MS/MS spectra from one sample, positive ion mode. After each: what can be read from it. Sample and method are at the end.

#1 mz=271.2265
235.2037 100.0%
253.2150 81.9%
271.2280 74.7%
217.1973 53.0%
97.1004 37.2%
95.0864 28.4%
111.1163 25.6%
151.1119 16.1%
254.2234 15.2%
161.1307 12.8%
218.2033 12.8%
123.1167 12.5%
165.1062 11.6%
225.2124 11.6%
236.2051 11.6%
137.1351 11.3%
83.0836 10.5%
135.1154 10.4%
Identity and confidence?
Composition C16H31O3+; not identified further. Estimated probability 0.94. It comes off at 6.1 min.
Annotated peaks: 271.2280 = C16H31O3+ (precursor) | 253.2150 = C16H29O2+ loss of H2O | 235.2037 = C16H27O+ loss of 2 H2O | 217.1973 = C16H25+ loss of 3 H2O | 135.1154 = C10H15+ loss of C6H16O3 | 123.1167 = C9H15+ loss of C7H16O3 | 111.1163 = C8H15+ loss of C8H16O3 | 97.1004 = C7H13+ loss of C9H18O3 | 95.0864 = C7H11+ loss of C9H20O3

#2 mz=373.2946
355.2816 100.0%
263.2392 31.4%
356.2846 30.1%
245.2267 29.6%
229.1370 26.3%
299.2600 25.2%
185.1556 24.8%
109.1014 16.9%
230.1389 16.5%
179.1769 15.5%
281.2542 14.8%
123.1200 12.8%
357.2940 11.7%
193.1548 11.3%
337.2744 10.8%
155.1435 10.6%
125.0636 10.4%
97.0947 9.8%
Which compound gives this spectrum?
Composition C21H41O5+; not identified further. Estimated probability 0.92. It comes off at 6.3 min.
Annotated peaks: 355.2816 = C21H39O4+ loss of H2O | 337.2744 = C21H37O3+ loss of 2 H2O | 299.2600 = C18H35O3+ loss of C3H6O2 | 263.2392 = C18H31O+ loss of C3H10O4 | 245.2267 = C18H29+ loss of C3H12O5 | 185.1556 = C11H21O2+ loss of C10H20O3 | 155.1435 = C10H19O+ | 109.1014 = C8H13+

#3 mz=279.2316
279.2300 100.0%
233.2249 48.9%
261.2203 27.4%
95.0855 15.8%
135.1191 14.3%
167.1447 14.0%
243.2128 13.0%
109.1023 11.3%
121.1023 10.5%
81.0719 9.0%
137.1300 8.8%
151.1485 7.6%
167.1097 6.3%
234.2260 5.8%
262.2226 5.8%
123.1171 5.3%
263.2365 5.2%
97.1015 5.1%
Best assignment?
Composition C18H31O2+; not identified further. Estimated probability 1.00. It comes off at 6.5 min.
Annotated peaks: 279.2300 = C18H31O2+ (precursor) | 261.2203 = C18H29O+ loss of H2O | 243.2128 = C18H27+ loss of 2 H2O | 233.2249 = C17H29+ loss of CH2O2 | 167.1447 = C11H19O+ loss of C7H12O | 151.1485 = C11H19+ loss of C7H12O2 | 123.1171 = C9H15+ loss of C9H16O2 | 121.1023 = C9H13+ loss of C9H18O2 | 109.1023 = C8H13+ loss of C10H18O2 | 97.1015 = C7H13+ loss of C11H18O2 | 95.0855 = C7H11+ loss of C11H20O2

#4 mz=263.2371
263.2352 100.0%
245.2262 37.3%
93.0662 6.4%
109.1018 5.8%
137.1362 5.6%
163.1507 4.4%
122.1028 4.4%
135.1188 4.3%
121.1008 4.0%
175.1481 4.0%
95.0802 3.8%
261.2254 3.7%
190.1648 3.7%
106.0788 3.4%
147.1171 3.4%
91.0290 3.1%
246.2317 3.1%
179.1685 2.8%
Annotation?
Composition C18H31O+; not identified further. Estimated probability 0.98. It comes off at 6.8 min.
Annotated peaks: 263.2352 = C18H31O+ (precursor) | 245.2262 = C18H29+ loss of H2O | 175.1481 = C13H19+ loss of C5H12O | 147.1171 = C11H15+ loss of C7H16O | 121.1008 = C9H13+ loss of C9H18O | 109.1018 = C8H13+ loss of C10H18O

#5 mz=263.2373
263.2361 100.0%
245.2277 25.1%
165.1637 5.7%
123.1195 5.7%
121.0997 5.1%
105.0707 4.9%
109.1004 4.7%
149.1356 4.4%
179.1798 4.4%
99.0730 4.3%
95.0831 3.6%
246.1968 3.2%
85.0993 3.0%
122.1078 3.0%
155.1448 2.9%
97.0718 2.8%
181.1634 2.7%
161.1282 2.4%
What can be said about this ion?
Composition C18H31O+; not identified further. Estimated probability 0.97. It comes off at 6.9 min.
Annotated peaks: 263.2361 = C18H31O+ (precursor) | 245.2277 = C18H29+ loss of H2O | 179.1798 = C13H23+ loss of C5H8O | 165.1637 = C12H21+ loss of C6H10O | 155.1448 = C10H19O+ loss of C8H12 | 121.0997 = C9H13+ loss of C9H18O | 109.1004 = C8H13+ loss of C10H18O | 105.0707 = C8H9+ loss of C10H22O

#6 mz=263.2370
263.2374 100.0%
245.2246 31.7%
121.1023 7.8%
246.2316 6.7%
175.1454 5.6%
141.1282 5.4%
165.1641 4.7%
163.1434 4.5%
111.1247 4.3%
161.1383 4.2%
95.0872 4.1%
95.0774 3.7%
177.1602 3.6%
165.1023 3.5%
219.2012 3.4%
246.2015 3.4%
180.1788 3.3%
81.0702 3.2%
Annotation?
Composition C18H31O+; not identified further. Estimated probability 0.96. It comes off at 6.9 min.
Annotated peaks: 263.2374 = C18H31O+ (precursor) | 245.2246 = C18H29+ loss of H2O | 165.1641 = C12H21+ loss of C6H10O | 141.1282 = C9H17O+ loss of C9H14 | 121.1023 = C9H13+ loss of C9H18O | 95.0872 = C7H11+ loss of C11H20O | 81.0702 = C6H9+ loss of C12H22O

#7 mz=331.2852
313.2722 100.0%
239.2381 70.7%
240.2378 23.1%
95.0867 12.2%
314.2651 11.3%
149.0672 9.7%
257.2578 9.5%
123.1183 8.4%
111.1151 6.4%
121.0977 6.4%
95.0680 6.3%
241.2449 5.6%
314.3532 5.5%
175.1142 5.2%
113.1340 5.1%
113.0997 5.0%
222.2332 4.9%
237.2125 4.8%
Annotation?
C19H39O4+; most likely C19H38O4 as [M+H]+. No structure assigned. Estimated probability 0.92. It comes off at 7.1 min.
Annotated peaks: 313.2722 = C19H37O3+ loss of H2O | 239.2381 = C16H31O+ loss of C3H8O3 | 123.1183 = C9H15+ | 113.1340 = C8H17+ | 95.0867 = C7H11+

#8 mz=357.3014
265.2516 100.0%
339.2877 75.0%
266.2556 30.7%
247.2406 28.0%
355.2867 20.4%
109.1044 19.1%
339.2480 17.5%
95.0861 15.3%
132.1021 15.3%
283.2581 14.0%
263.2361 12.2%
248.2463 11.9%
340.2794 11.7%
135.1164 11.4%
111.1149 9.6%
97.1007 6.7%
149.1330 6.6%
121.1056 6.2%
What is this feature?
C21H41O4+; most likely C21H40O4 as [M+H]+. No structure assigned. Class: Glycerolipids. Estimated probability 0.94. It comes off at 7.3 min.
Annotated peaks: 339.2877 = C21H39O3+ loss of H2O | 265.2516 = C18H33O+ loss of C3H8O3 | 263.2361 = C18H31O+ loss of C3H10O3 | 247.2406 = C18H31+ loss of C3H10O4 | 149.1330 = C11H17+ | 135.1164 = C10H15+ | 97.1007 = C7H13+ | 95.0861 = C7H11+

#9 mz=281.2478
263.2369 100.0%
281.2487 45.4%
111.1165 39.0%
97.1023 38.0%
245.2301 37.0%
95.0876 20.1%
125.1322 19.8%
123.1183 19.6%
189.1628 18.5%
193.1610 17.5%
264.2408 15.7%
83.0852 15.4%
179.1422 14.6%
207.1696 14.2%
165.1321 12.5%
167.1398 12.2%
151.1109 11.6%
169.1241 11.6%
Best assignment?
Composition C18H33O2+; not identified further. Estimated probability 0.98. It comes off at 7.4 min.
Annotated peaks: 281.2487 = C18H33O2+ (precursor) | 263.2369 = C18H31O+ loss of H2O | 179.1422 = C12H19O+ loss of C6H14O | 169.1241 = C10H17O2+ loss of C8H16 | 151.1109 = C10H15O+ loss of C8H18O | 125.1322 = C9H17+ loss of C9H16O2 | 123.1183 = C9H15+ loss of C9H18O2 | 111.1165 = C8H15+ loss of C10H18O2 | 97.1023 = C7H13+ loss of C11H20O2 | 83.0852 = C6H11+ loss of C12H22O2

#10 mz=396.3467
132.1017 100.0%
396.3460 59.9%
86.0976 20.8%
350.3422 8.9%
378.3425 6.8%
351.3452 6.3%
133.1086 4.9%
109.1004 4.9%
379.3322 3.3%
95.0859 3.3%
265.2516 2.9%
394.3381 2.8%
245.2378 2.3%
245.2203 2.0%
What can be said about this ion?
Tentative: FA 18:1 amide of leucine (C24H45NO3, [M+H]+). (N-acyl amide). It comes off at 7.7 min.
Annotated peaks: 396.3460 = C24H46NO3+ (precursor) | 350.3422 = C23H44NO+ loss of CH2O2 | 132.1017 = C6H14NO2+ | 86.0976 = C5H12N+

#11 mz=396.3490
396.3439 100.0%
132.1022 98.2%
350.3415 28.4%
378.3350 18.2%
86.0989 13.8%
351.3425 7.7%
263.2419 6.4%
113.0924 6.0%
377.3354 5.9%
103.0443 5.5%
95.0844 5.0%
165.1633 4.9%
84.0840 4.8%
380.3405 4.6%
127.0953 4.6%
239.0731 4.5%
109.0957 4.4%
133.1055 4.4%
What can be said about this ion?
C24H46NO3+; most likely C24H45NO3 as [M+H]+. No structure assigned. Class: Carboxylic acids and derivatives. Estimated probability 0.92. It comes off at 7.7 min.
Annotated peaks: 396.3439 = C24H46NO3+ (precursor) | 378.3350 = C24H44NO2+ loss of H2O | 350.3415 = C23H44NO+ loss of CH2O2 | 165.1633 = C12H21+ | 132.1022 = C6H14NO2+ | 95.0844 = C7H11+

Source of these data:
Species: Homo sapiens
Acquired on: maXis
Preparation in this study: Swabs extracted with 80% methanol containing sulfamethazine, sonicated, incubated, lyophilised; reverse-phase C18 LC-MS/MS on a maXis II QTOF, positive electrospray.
Treatment: decomposition of donor body outdoors
Extract: 80% methanol
Material: skin swab
Clinical group: deceased
Method: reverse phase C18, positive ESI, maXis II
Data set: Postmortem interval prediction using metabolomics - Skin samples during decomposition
